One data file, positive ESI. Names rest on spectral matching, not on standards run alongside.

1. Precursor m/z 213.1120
strong (>30%): 83.0861 [C6H11+] 95.0860 [C7H11+] 213.1119 [C11H17O4+ precursor]
medium (5-30%): 81.0704 [C6H9+] 93.0703 [C7H9+] 99.0444 [C5H7O2+] 107.0858 [C8H11+] 109.0651 [C7H9O+] 111.0807 [C7H11O+] 137.0960 [C9H13O+ (C2H4O3 lost)] 139.0752 [C8H11O2+ (C3H6O2 lost)] 151.1116 [C10H15O+ (CH2O3 lost)] 153.0909 [C9H13O2+ (C2H4O2 lost)] 155.1066 [C9H15O2+ (C2H2O2 lost)] 157.0859 [C8H13O3+ (C3H4O lost)] 159.1016 [C8H15O3+ (C3H2O lost)] 168.1382 175.0965 [C8H15O4+ (C3H2 lost)] 177.0908 [C11H13O2+ (2 H2O lost)] 179.1066 195.1016 [C11H15O3+ (H2O lost)] 197.1171
The ion is C11H17O4+. Estimated probability 0.99. RT 2.2 min.

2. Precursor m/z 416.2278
strong (>30%): 123.1170 [C9H15+] 202.1073 [C9H16NO4+] 216.1229 [C10H18NO4+] 416.2276 [C20H34NO8+ precursor]
medium (5-30%): 81.0705 [C6H9+] 84.0813 [C5H10N+] 86.0970 [C5H12N+] 99.0444 [C5H7O2+] 102.0917 [C5H12NO+] 115.0392 [C5H7O3+] 145.0495 [C6H9O4+] 159.0651 [C7H11O4+] 176.0917 [C7H14NO4+] 203.1107 217.1262
weak (<5%): 116.0708 124.1203 162.0759 173.1283 201.1232 228.1229 242.1383 [C12H20NO4+]
Ion C20H34NO8+, likely [M+H]+ of C20H33NO8; structure open. Estimated probability 0.95. RT 2.2 min.

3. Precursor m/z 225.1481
strong (>30%): 85.0290 [C4H5O2+] 99.0445 [C5H7O2+] 107.0859 [C8H11+] 109.1015 [C8H13+] 119.0858 [C9H11+] 121.1014 123.0806 123.1170 [C9H15+] 127.0754 [C7H11O2+ (C6H10O lost)] 133.1012 149.0961 [C10H13O+ (C3H8O2 lost)] 151.1117 [C10H15O+ (C3H6O2 lost)] 207.1379 [C13H19O2+ (H2O lost)] 209.1535
medium (5-30%): 81.0705 [C6H9+] 83.0497 [C5H7O+] 93.0703 [C7H9+] 95.0860 [C7H11+] 109.0651 [C7H9O+] 121.0650 [C8H9O+] 125.0962 191.1430
The ion is C13H21O3+. Estimated probability 1.00. RT 2.2 min.

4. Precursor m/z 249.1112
strong (>30%): 249.1119 [C14H17O4+ precursor]
medium (5-30%): 83.0861 [C6H11+] 95.0860 [C7H11+] 111.0807 [C7H11O+] 129.0701 [C10H9+] 131.0856 [C10H11+] 157.0648 [C11H9O+ (C3H8O3 lost)] 159.0804 [C11H11O+ (C3H6O3 lost)] 161.0961 [C11H13O+ (C3H4O3 lost)] 175.0965 187.0753 [C12H11O2+ (C2H6O2 lost)] 189.0910 [C12H13O2+ (C2H4O2 lost)] 204.0780 [C12H12O3+•] 213.1116 231.1012 [C14H15O3+ (H2O lost)] 231.1226
weak (<5%): 145.0649 [C10H9O+] 157.0860 [C8H13O3+ (C6H4O lost)] 171.0802 [C12H11O+ (C2H6O3 lost)] 216.0779 [C13H12O3+•] 219.1012 [C13H15O3+ (CH2O lost)] 221.1169 [C13H17O3+ (CO lost)]
The ion is C14H17O4+. Estimated probability 1.00. RT 2.3 min.

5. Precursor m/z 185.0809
strong (>30%): 125.0599 [C7H9O2+ (C2H4O2 lost)] 153.0546 [C8H9O3+ (CH4O lost)] 185.0809 [C9H13O4+ precursor]
medium (5-30%): 110.0365 121.1014 154.0623 [C8H10O3+•] 170.0573
weak (<5%): 81.0704 97.0652 107.0859 111.0446 [C6H7O2+ (C3H6O2 lost)] 123.0443 [C7H7O2+ (C2H6O2 lost)] 124.0473 126.0630 139.0390 [C7H7O3+ (C2H6O lost)] 139.1118 155.0661 167.1067
Neutral formula C9H12O4 ([M+H]+); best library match 3,4,5-Trimethoxyphenol, SMILES COc1cc(O)cc(OC)c1OC. (Benzenoids > Phenols). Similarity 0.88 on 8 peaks. RT 2.3 min.

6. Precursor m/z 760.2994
strong (>30%): 173.0597 [C11H9O2+] 205.0859 [C12H13O3+] 217.0859 [C13H13O3+] 265.1069 [C14H17O5+]
medium (5-30%): 145.0648 [C10H9O+] 167.0703 [C9H11O3+] 174.0632 190.0624 [C11H10O3+•] 203.0699 [C12H11O3+] 206.0892 235.0963 [C13H15O4+] 247.0961 [C14H15O4+] 249.1120 266.1105 330.1094 383.1484 [C22H23O6+] 401.1591 [C22H25O7+]
weak (<5%): 85.0290 [C4H5O2+] 187.0753 [C12H11O2+] 218.0891 219.1015 [C13H15O3+] 331.1153
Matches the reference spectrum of Eleutheroside E. Formula C34H46O18, ion [M+NH4]+, structure O1CC2C(c3cc(OC)c(OC4OC(CO)C(O)C(O)C4O)c(OC)c3)OCC2C1c1cc(OC)c(OC2OC(CO)C(O)C(O)C2O)c(OC)c1. Stereochemistry is not determined. Compound class: Lignan glycosides. RT 2.3 min.

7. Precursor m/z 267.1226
strong (>30%): 249.1120 [C14H17O4+ (H2O lost)]
medium (5-30%): 131.0856 [C10H11+] 159.0804 [C11H11O+] 161.0960 [C11H13O+] 187.0753 [C12H11O2+ (C2H8O3 lost)] 189.0911 [C12H13O2+ (C2H6O3 lost)] 204.0779 219.1016 [C13H15O3+ (CH4O2 lost)] 231.1019 [C14H15O3+ (2 H2O lost)] 231.1382 250.1152
weak (<5%): 99.0444 109.0651 129.0701 [C10H9+] 157.0648 171.0803 173.0597 188.0789 191.1066 221.1175 249.1477 251.1170
Ion C14H19O5+, likely [M+H]+ of C14H18O5; structure open. Estimated probability 0.95. RT 2.3 min.

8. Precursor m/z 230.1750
strong (>30%): 184.1696 [C11H22NO+ (CH2O2 lost)]
medium (5-30%): 83.0861 [C6H11+] 86.0970 [C5H12N+] 99.0445 [C5H7O2+] 111.0807 [C7H11O+] 157.0860 [C8H13O3+ (C4H11N lost)] 166.1590 [C11H20N+ (CH2O2 + H2O lost)] 175.0965 185.1730 213.1116 230.1749 [C12H24NO3+ precursor]
weak (<5%): 93.0704 95.0860 113.0600 121.1015 129.0911 139.0754 160.1331 [C8H18NO2+ (C4H6O lost)] 167.1064 171.1163 195.1014 214.0863
Ion C12H24NO3+, likely [M+H]+ of C12H23NO3; structure open. Likely class: Carboxylic acids and derivatives. Estimated probability 0.97. RT 2.3 min.

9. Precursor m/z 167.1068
strong (>30%): 107.0859 [C8H11+ (C2H4O2 lost)] 109.0651 [C7H9O+ (C3H6O lost)] 121.1014 149.0961 [C10H13O+ (H2O lost)] 167.1066 [C10H15O2+ precursor]
medium (5-30%): 79.0548 [C6H7+ (C4H8O2 lost)] 81.0705 [C6H9+ (C4H6O2 lost)] 84.9603 93.0704 [C7H9+ (C3H6O2 lost)] 95.0860 [C7H11+ (C3H4O2 lost)] 97.0652 [C6H9O+ (C4H6O lost)] 105.0703 [C8H9+ (C2H6O2 lost)] 108.0892 109.1015 [C8H13+ (C2H2O2 lost)] 123.0443 [C7H7O2+ (C3H8 lost)] 123.0806 123.1170 [C9H15+ (CO2 lost)] 125.0963 127.0754 [C7H11O2+ (C3H4 lost)] 131.0856 [C10H11+ (2 H2O lost)] 141.0546 150.0996
The ion is C10H15O2+. Estimated probability 1.00. RT 2.4 min.

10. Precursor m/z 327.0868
strong (>30%): 175.0390 [C10H7O3+] 327.0863 [C18H15O6+ precursor]
medium (5-30%): 102.0917 123.0443 [C7H7O2+] 147.0441 [C9H7O2+] 163.0390 [C9H7O3+] 176.0425 177.0551 [C10H9O3+] 189.0547 [C11H9O3+] 205.0496 [C11H9O4+] 217.0497 [C12H9O4+] 309.0753 [C18H13O5+ (H2O lost)]
weak (<5%): 85.0290 [C4H5O2+] 95.0496 [C6H7O+] 99.0445 [C5H7O2+] 109.0651 [C7H9O+] 123.0807 125.0963 159.0765 165.0550 170.1176 211.0753
The ion is C18H15O6+. Likely class: Flavonoids. Estimated probability 1.00. RT 2.4 min.

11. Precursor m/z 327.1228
strong (>30%): 211.0753 [C14H11O2+] 225.0909 [C15H13O2+]
medium (5-30%): 95.0496 [C6H7O+] 99.0444 [C5H7O2+] 107.0859 [C8H11+] 109.0651 [C7H9O+] 123.0806 125.0962 175.0389 [C10H7O3+] 181.1223 212.0787 223.0754 [C15H11O2+] 226.0942 245.0961 [C18H13O+ (CH6O4 lost)] 249.0909 [C17H13O2+ (C2H6O3 lost)] 253.0858 [C16H13O3+ (C3H6O2 lost)] 263.1066 [C18H15O2+ (CH2O2 + H2O lost)] 267.1016 [C17H15O3+ (C2H4O2 lost)] 273.0906 [C19H13O2+ (3 H2O lost)] 291.1008 [C19H15O3+ (2 H2O lost)] 309.1110 [C19H17O4+ (H2O lost)] 310.1143
The ion is C19H19O5+. Estimated probability 0.99. RT 2.4 min.

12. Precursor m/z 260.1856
strong (>30%): 125.0962 143.1067 [C8H15O2+] 183.1016 [C10H15O3+ (C3H11NO lost)] 207.1016 243.1224
medium (5-30%): 99.0445 [C5H7O2+] 107.0859 [C8H11+] 119.0858 [C9H11+] 123.0806 137.0962 [C9H13O+] 144.1100 147.0804 [C10H11O+] 161.0960 [C11H13O+ (C2H13NO3 lost)] 165.0910 [C10H13O2+ (C3H13NO2 lost)] 179.1066 [C11H15O2+ (C2H11NO2 lost)] 189.0912 189.1273 [C13H17O+ (H9NO3 lost)] 207.1371 208.1049 225.1122 225.1472 244.1248
Ion C13H26NO4+, likely [M+NH4]+ of C13H22O4; structure open. Estimated probability 0.92. RT 2.5 min.

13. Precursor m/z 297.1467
strong (>30%): 133.0649 [C9H9O+] 211.0754 [C14H11O2+ (C5H10O lost)] 223.0755 [C15H11O2+ (C4H10O lost)] 237.0909 [C16H13O2+ (C3H8O lost)] 261.1272 [C19H17O+ (2 H2O lost)] 279.1376 [C19H19O2+ (H2O lost)]
medium (5-30%): 99.0809 [C6H11O+] 107.0495 [C7H7O+] 131.0493 [C9H7O+] 132.0575 152.0566 199.0754 [C13H11O2+ (C6H10O lost)] 219.0804 [C16H11O+ (C3H10O2 lost)] 221.0992 223.1152 225.0914 [C15H13O2+ (C4H8O lost)] 233.0963 [C17H13O+ (C2H8O2 lost)] 238.0948 251.1103 251.1470 262.1304 280.1408
Ion C19H21O3+, likely [M+H]+ of C19H20O3; structure open. Estimated probability 0.98. RT 2.5 min.

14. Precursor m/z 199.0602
strong (>30%): 140.0468 [C7H8O3+•]
medium (5-30%): 95.0496 [C6H7O+] 123.0442 [C7H7O2+ (C2H4O3 lost)] 141.0500 155.0702 [C8H11O3+ (CO2 lost)] 181.0495 [C9H9O4+ (H2O lost)]
weak (<5%): 125.0234 [C6H5O3+ (C3H6O2 lost)] 156.0735 167.0339 [C8H7O4+ (CH4O lost)] 199.0600 [C9H11O5+ precursor]
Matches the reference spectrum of Syringic acid. Formula C9H10O5, ion [M+H]+, structure COc1cc(C(=O)O)cc(OC)c1O. Class: Benzenoids > Benzene and substituted derivatives. RT 2.5 min.

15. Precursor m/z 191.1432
strong (>30%): 133.1013 191.1429 [C13H19O+ precursor]
medium (5-30%): 81.0705 [C6H9+] 93.0704 [C7H9+ (C6H10O lost)] 95.0860 [C7H11+ (C6H8O lost)] 105.0703 [C8H9+ (C5H10O lost)] 107.0859 [C8H11+ (C5H8O lost)] 109.0651 [C7H9O+ (C6H10 lost)] 109.1016 [C8H13+ (C5H6O lost)] 119.0857 [C9H11+ (C4H8O lost)] 121.1014 131.0857 [C10H11+ (C3H8O lost)] 133.0650 [C9H9O+ (C4H10 lost)] 134.1046 135.0805 137.0962 [C9H13O+ (C4H6 lost)] 145.1013 [C11H13+ (C2H6O lost)] 147.1167 [C11H15+ (C2H4O lost)] 149.0962 [C10H13O+ (C3H6 lost)] 149.1326 [C11H17+ (C2H2O lost)] 161.0598 173.1325 [C13H17+ (H2O lost)]
The ion is C13H19O+. Estimated probability 1.00. RT 2.5 min.

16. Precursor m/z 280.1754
strong (>30%): 97.1016 [C7H13+] 125.0963 189.1121 [C9H17O4+ (C3H9NO2 lost)] 227.1276 [C12H19O4+ (2 H2O + NH3 lost)] 245.1378 [C12H21O5+ (H2O + NH3 lost)]
medium (5-30%): 81.0705 [C6H9+] 83.0862 [C6H11+] 93.0704 [C7H9+] 99.0445 [C5H7O2+] 107.0859 [C8H11+] 126.0996 135.0805 136.0619 153.0909 [C9H13O2+] 171.1017 [C9H15O3+] 181.0496 190.1154 228.1311 245.0703 246.1414 263.1269 263.1638
Ion C12H26NO6+, likely [M+NH4]+ of C12H22O6; structure open. Estimated probability 0.98. RT 2.6 min.

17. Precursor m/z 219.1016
strong (>30%): 174.0676 [C11H10O2+•] 189.0910 [C12H13O2+ (CH2O lost)] 201.0910 [C13H13O2+ (H2O lost)] 219.1015 [C13H15O3+ precursor]
medium (5-30%): 129.0699 [C10H9+ (C3H6O3 lost)] 131.0856 [C10H11+ (C3H4O3 lost)] 139.1118 141.0699 [C11H9+ (C2H6O3 lost)] 157.0648 [C11H9O+ (C2H6O2 lost)] 158.0727 159.0805 [C11H11O+ (C2H4O2 lost)] 161.0962 [C11H13O+ (C2H2O2 lost)] 169.0646 [C12H9O+ (CH6O2 lost)] 175.0748 [C11H11O2+ (C2H4O lost)] 177.0910 [C11H13O2+ (C2H2O lost)] 185.1171 186.0674 190.0944 191.1070 [C12H15O2+ (CO lost)] 202.0944
weak (<5%): 163.0756 [C10H11O2+ (C3H4O lost)] 170.0722
The ion is C13H15O3+. Estimated probability 1.00. RT 2.6 min.

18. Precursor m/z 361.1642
strong (>30%): 137.0598 [C8H9O2+] 153.0547 [C8H9O3+] 163.0753 [C10H11O2+]
medium (5-30%): 99.0445 [C5H7O2+] 121.0650 [C8H9O+] 131.0493 [C9H7O+] 133.0649 [C9H9O+] 135.0805 138.0631 147.0441 [C9H7O2+] 149.0597 [C9H9O2+] 151.0755 [C9H11O2+] 167.0702 [C9H11O3+] 179.0702 [C10H11O3+] 181.0496 [C9H9O4+] 189.0910 [C12H13O2+] 193.0861 [C11H13O3+] 343.1541 [C20H23O5+ (H2O lost)]
weak (<5%): 95.0495 [C6H7O+] 109.0652 [C7H9O+] 154.0581 161.0598 [C10H9O2+]
The ion is C20H25O6+. Estimated probability 1.00. RT 2.6 min.

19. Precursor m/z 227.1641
strong (>30%): 109.1015 [C8H13+] 123.0806 125.0962 151.1117 [C10H15O+ (C3H8O2 lost)] 209.1535 [C13H21O2+ (H2O lost)]
medium (5-30%): 81.0705 [C6H9+] 85.0653 [C5H9O+] 93.0703 [C7H9+] 95.0860 [C7H11+] 97.1016 [C7H13+] 99.0445 [C5H7O2+] 99.0808 [C6H11O+] 107.0858 [C8H11+] 119.0858 [C9H11+] 121.1013 127.1118 [C8H15O+] 133.1012 149.1324 [C11H17+ (C2H6O3 lost)] 153.0909 [C9H13O2+ (C4H10O lost)] 173.1325 [C13H17+ (3 H2O lost)] 191.1429 [C13H19O+ (2 H2O lost)] 227.1625 [C13H23O3+ precursor]
The ion is C13H23O3+. Estimated probability 1.00. RT 2.6 min.

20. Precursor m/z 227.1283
strong (>30%): 97.1016 [C7H13+] 109.1015 [C8H13+] 125.0962 227.1277 [C12H19O4+ precursor]
medium (5-30%): 79.0548 [C6H7+] 81.0705 [C6H9+] 83.0861 [C6H11+] 93.0704 [C7H9+] 99.0444 [C5H7O2+] 107.0859 [C8H11+] 123.0806 127.1118 [C8H15O+] 133.1012 135.0805 151.1117 [C10H15O+ (C2H4O3 lost)] 153.0909 [C9H13O2+ (C3H6O2 lost)] 171.1016 [C9H15O3+ (C3H4O lost)] 173.1172 [C9H17O3+ (C3H2O lost)] 173.1325 189.1121 [C9H17O4+ (C3H2 lost)] 191.1429 209.1534
The ion is C12H19O4+. Possibly formed in the source. Estimated probability 0.99. RT 2.6 min.

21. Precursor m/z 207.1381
strong (>30%): 99.0445 [C5H7O2+] 133.1012 137.0961 [C9H13O+ (C4H6O lost)] 149.0961 [C10H13O+ (C3H6O lost)] 207.1379 [C13H19O2+ precursor]
medium (5-30%): 81.0705 [C6H9+] 93.0704 [C7H9+] 95.0860 [C7H11+] 105.0703 [C8H9+] 107.0859 [C8H11+] 109.0651 [C7H9O+ (C6H10O lost)] 119.0857 [C9H11+ (C4H8O2 lost)] 121.0650 [C8H9O+ (C5H10O lost)] 121.1014 123.0807 131.0857 [C10H11+ (C3H8O2 lost)] 135.0805 147.1168 [C11H15+ (C2H4O2 lost)] 149.1324 [C11H17+ (C2H2O2 lost)] 151.1117 [C10H15O+ (C3H4O lost)] 189.1273 [C13H17O+ (H2O lost)] 191.1430
The ion is C13H19O2+. Estimated probability 0.99. RT 2.7 min.

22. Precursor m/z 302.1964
strong (>30%): 209.1171 [C12H17O3+ (C3H11NO2 lost)] 267.1590 [C15H23O4+ (H2O + NH3 lost)]
medium (5-30%): 95.0860 [C7H11+] 97.0652 [C6H9O+] 99.0445 [C5H7O2+] 101.0601 [C5H9O2+] 121.1014 123.0806 137.0597 [C8H9O2+] 149.0962 [C10H13O+] 155.1066 [C9H15O2+] 163.1117 [C11H15O+] 167.1066 [C10H15O2+] 189.1273 [C13H17O+] 191.1065 [C12H15O2+] 207.1377 [C13H19O2+ (C2H9NO3 lost)] 210.1206 231.1380 [C15H19O2+ (H9NO3 lost)] 249.1484 [C15H21O3+ (2 H2O + NH3 lost)] 250.1516 251.1642 268.1622
Ion C15H28NO5+, likely [M+NH4]+ of C15H24O5; structure open. Estimated probability 0.98. RT 2.7 min.

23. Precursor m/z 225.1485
strong (>30%): 207.1379 [C13H19O2+ (H2O lost)]
medium (5-30%): 81.0704 [C6H9+] 93.0703 [C7H9+] 95.0860 [C7H11+] 99.0444 [C5H7O2+] 107.0858 [C8H11+] 109.0651 [C7H9O+] 109.1014 [C8H13+] 119.0857 [C9H11+] 121.1013 123.0806 125.0962 127.0754 [C7H11O2+ (C6H10O lost)] 137.0961 [C9H13O+ (C4H8O2 lost)] 147.1168 [C11H15+ (C2H6O3 lost)] 149.0960 [C10H13O+ (C3H8O2 lost)] 165.1273 [C11H17O+ (C2H4O2 lost)] 167.1066 [C10H15O2+ (C3H6O lost)] 189.0910 189.1275 [C13H17O+ (2 H2O lost)] 208.1415 225.1481 [C13H21O3+ precursor]
The ion is C13H21O3+. Estimated probability 1.00. RT 2.7 min.

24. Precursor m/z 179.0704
strong (>30%): 119.0494 [C8H7O+ (C2H4O2 lost)] 147.0441 [C9H7O2+ coumaroyl acylium] 161.0597 [C10H9O2+ (H2O lost)] 179.0703 [C10H11O3+ precursor]
medium (5-30%): 91.0547 [C7H7+ benzyl/tropylium] 95.0496 [C6H7O+ (C4H4O2 lost)] 105.0703 [C8H9+ (C2H2O3 lost)] 121.1014 123.0443 [C7H7O2+ (C3H4O lost)] 133.0649 [C9H9O+ (CH2O2 lost)] 133.1012 148.0473 162.0630
weak (<5%): 93.0704 [C7H9+ (C3H2O3 lost)] 99.0445 115.0545 [C9H7+ (CH2O2 + H2O lost)] 120.0526 123.0807 137.0600 [C8H9O2+ (C2H2O lost)] 146.0362 161.0958 171.0651
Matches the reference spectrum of Coniferyl aldehyde. Formula C10H10O3, ion [M+H]+, structure c1(OC)cc(C=CC=O)ccc1O. Belongs to Phenols. RT 2.7 min.

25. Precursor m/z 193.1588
strong (>30%): 95.0860 [C7H11+ (C6H10O lost)] 105.0702 [C8H9+ (C5H12O lost)] 107.0859 [C8H11+ (C5H10O lost)] 109.1015 [C8H13+ (C5H8O lost)] 119.0858 [C9H11+ (C4H10O lost)] 133.1012 135.1169 [C10H15+ (C3H6O lost)] 137.0961 [C9H13O+ (C4H8 lost)] 175.1481 [C13H19+ (H2O lost)] 193.1588 [C13H21O+ precursor]
medium (5-30%): 81.0705 [C6H9+] 93.0704 [C7H9+] 99.0445 109.0651 [C7H9O+ (C6H12 lost)] 121.1013 123.0806 133.0649 135.0441 135.0805 149.0963 [C10H13O+ (C3H8 lost)] 149.1325 [C11H17+ (C2H4O lost)] 161.0596
The ion is C13H21O+. Estimated probability 1.00. RT 2.7 min.

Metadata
Listed for the study as a whole: Homo sapiens, environmental samples
MS platform: Orbitrap (Q-Exactive)
Study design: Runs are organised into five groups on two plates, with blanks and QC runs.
Preparation in this study: Swab samples analysed by untargeted LC-MS/MS on a Q-Exactive Orbitrap.
Sample metadata: material: swab
